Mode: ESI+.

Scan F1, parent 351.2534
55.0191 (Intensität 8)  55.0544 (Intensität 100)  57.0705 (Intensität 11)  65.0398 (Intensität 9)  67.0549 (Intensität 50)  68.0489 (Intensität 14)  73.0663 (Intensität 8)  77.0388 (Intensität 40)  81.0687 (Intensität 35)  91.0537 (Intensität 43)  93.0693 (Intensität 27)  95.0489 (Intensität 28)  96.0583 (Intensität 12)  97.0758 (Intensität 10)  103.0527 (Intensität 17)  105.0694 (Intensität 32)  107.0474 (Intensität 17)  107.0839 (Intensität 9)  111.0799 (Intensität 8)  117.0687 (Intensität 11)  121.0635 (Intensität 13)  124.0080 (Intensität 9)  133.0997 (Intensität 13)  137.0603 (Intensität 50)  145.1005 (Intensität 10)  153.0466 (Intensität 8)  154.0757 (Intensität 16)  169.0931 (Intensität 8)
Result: Composition C21H35O4+; not identified further. Estimated probability 0.99. tR 5.2 min.
Annotated peaks: 55.0544: C4H7+; 57.0705: C4H9+; 67.0549: C5H7+; 77.0388: C6H5+; 91.0537: C7H7+; 93.0693: C7H9+; 95.0489: C6H7O+; 105.0694: C8H9+; 111.0799: C7H11O+; 137.0603: C8H9O2+; 145.1005: C11H13+

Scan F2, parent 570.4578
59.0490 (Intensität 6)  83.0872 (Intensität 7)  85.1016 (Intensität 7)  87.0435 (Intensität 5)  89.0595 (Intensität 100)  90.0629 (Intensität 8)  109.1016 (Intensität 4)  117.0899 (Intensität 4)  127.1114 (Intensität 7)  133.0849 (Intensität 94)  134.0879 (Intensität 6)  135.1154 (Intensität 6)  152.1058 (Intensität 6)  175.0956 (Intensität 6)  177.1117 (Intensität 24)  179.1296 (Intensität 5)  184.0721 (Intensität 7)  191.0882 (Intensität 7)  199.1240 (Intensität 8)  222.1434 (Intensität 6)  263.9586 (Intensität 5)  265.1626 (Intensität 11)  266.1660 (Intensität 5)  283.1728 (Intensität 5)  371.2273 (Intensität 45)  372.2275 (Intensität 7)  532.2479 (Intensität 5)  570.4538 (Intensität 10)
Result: C29H64NO9+; most likely C29H60O9 as [M+NH4]+. No structure assigned. Estimated probability 0.91. tR 5.2 min.
Annotated peaks: 59.0490: C3H7O+; 85.1016: C6H13+; 87.0435: C4H7O2+; 89.0595: C4H9O2+; 109.1016: C8H13+; 117.0899: C6H13O2+; 127.1114: C8H15O+; 133.0849: C6H13O3+; 175.0956: C8H15O4+; 177.1117: C8H17O4+; 371.2273: C16H35O9+; 570.4538: precursor
Ranked candidates for C29H60O9 [M+NH4]+: 0.26 CCCCCCCCCCCC(C)OCCOCCOCCOCCOCCOCCOCCOCCO; 0.14 CCCCCCCCCCCCCOCCOCCOCCOCCOCCOCCOCCOCCO; 0.04 CCCCCCCCCCC(CC)OCCOCCOCCOCCOCCOCCOCCOCCO (in silico); 0.03 CCCCCCC(CCCCCC)OCCOCCOCCOCCOCCOCCOCCOCCO (in silico); 0.53 not listed

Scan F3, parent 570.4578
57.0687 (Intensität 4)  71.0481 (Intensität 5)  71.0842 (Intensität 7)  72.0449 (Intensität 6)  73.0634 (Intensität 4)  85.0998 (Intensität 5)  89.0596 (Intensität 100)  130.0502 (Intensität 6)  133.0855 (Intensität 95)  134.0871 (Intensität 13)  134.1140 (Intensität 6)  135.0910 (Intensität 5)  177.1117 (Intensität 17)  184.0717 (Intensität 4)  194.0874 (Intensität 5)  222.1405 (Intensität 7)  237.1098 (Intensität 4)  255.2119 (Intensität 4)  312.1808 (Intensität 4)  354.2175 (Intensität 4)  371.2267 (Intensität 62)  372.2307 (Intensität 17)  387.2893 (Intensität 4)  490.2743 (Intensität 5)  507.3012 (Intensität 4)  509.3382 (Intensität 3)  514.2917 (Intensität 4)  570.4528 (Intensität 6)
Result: C29H64NO9+; most likely C29H60O9 as [M+NH4]+. No structure assigned. Class: Organooxygen compounds. Estimated probability 0.92. tR 5.3 min.
Annotated peaks: 71.0481: C4H7O+; 89.0596: C4H9O2+; 133.0855: C6H13O3+; 177.1117: C8H17O4+; 371.2267: C16H35O9+; 570.4528: precursor
Ranked candidates for C29H60O9 [M+NH4]+: 0.26 CCCCCCCCCCCC(C)OCCOCCOCCOCCOCCOCCOCCOCCO; 0.14 CCCCCCCCCCCCCOCCOCCOCCOCCOCCOCCOCCOCCO; 0.04 CCCCCCCCCCC(CC)OCCOCCOCCOCCOCCOCCOCCOCCO (in silico); 0.03 CCCCCCC(CCCCCC)OCCOCCOCCOCCOCCOCCOCCOCCO (in silico); 0.53 not listed

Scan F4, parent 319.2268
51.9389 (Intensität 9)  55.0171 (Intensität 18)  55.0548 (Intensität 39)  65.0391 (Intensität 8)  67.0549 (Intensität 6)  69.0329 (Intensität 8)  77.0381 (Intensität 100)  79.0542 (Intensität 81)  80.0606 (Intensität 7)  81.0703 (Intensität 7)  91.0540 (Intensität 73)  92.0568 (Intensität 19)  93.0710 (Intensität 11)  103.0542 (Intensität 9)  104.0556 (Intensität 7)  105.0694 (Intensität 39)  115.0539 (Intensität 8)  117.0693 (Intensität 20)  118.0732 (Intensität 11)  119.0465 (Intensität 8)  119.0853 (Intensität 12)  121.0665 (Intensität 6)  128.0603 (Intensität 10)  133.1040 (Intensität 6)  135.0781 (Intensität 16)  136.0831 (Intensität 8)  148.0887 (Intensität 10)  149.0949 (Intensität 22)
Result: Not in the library, but it fragments like Dihydrotestosterone (CC12CCC3C(CCC4CC(=O)CCC43C)C1CCC2O) offset by +27.9949 = +CO. So [M+H]+ of C20H30O3. Treat the relationship as a lead only. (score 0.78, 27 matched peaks). tR 5.4 min.
Annotated peaks: 55.0171: C3H3O+; 55.0548: C4H7+; 65.0391: C5H5+; 67.0549: C5H7+; 77.0381: C6H5+; 79.0542: C6H7+; 81.0703: C6H9+; 91.0540: C7H7+; 103.0542: C8H7+; 105.0694: C8H9+; 115.0539: C9H7+; 117.0693: C9H9+; 119.0853: C9H11+

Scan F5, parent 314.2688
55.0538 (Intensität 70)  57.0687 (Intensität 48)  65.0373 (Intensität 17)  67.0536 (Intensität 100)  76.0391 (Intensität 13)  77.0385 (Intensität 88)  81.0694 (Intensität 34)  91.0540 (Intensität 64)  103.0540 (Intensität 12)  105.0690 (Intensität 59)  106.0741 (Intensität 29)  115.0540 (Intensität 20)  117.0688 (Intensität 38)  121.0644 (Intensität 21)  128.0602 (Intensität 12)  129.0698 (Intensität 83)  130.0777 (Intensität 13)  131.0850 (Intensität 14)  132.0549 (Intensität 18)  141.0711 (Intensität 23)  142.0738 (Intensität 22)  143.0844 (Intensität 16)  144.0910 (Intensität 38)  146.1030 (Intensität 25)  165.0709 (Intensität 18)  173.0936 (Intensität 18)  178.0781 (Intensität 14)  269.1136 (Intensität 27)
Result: Composition C18H36NO3+; not identified further. Estimated probability 0.98. tR 5.4 min.
Annotated peaks: 55.0538: C4H7+; 67.0536: C5H7+; 76.0391: C2H6NO2+; 77.0385: C6H5+; 81.0694: C6H9+; 91.0540: C7H7+; 103.0540: C8H7+; 105.0690: C8H9+; 115.0540: C9H7+; 121.0644: C8H9O+; 129.0698: C10H9+; 130.0777: C10H10+•; 131.0850: C10H11+

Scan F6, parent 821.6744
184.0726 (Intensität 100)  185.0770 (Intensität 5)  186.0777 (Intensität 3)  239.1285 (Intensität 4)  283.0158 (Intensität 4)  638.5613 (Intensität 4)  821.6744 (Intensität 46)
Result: Composition C45H94N2O8P+; not identified further. Class: Glycerophospholipids. Estimated probability 0.99. tR 5.4 min.
Annotated peaks: 184.0726: C5H15NO4P+; 821.6744: precursor

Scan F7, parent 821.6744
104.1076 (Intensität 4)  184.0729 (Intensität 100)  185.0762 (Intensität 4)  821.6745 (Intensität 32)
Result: Composition C45H94N2O8P+; not identified further. Class: Glycerophospholipids. Estimated probability 0.98. tR 5.5 min.
Annotated peaks: 104.1076: C5H14NO+; 184.0729: C5H15NO4P+; 821.6745: precursor

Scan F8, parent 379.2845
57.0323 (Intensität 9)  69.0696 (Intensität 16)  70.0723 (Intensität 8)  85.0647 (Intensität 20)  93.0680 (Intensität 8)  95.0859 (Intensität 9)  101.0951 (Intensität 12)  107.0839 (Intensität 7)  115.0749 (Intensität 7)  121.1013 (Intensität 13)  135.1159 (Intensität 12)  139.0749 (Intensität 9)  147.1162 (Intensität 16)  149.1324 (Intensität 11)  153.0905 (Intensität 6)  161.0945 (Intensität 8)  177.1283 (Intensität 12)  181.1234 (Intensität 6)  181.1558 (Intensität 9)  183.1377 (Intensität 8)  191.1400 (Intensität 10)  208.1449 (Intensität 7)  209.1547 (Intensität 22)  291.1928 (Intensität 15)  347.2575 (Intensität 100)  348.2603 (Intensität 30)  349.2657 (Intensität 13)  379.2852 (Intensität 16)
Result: Composition C23H39O4+; not identified further. Estimated probability 0.91. tR 5.5 min.
Annotated peaks: 69.0696: C5H9+; 85.0647: C5H9O+; 95.0859: C7H11+; 101.0951: C6H13O+; 115.0749: C6H11O2+; 121.1013: C9H13+; 135.1159: C10H15+; 139.0749: C8H11O2+; 147.1162: C11H15+; 149.1324: C11H17+; 153.0905: C9H13O2+; 177.1283: C12H17O+; 183.1377: C11H19O2+; 347.2575: C22H35O3+; 379.2852: precursor

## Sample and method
Organism: Tunicata
Acquired on: 6545 Q-TOF LC/MS
Study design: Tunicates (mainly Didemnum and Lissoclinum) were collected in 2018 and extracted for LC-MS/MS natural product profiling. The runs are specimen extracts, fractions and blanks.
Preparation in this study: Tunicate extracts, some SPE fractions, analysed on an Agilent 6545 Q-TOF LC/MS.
Material: tunicate
Method: Agilent 6545 Q-TOF LC/MS
Study: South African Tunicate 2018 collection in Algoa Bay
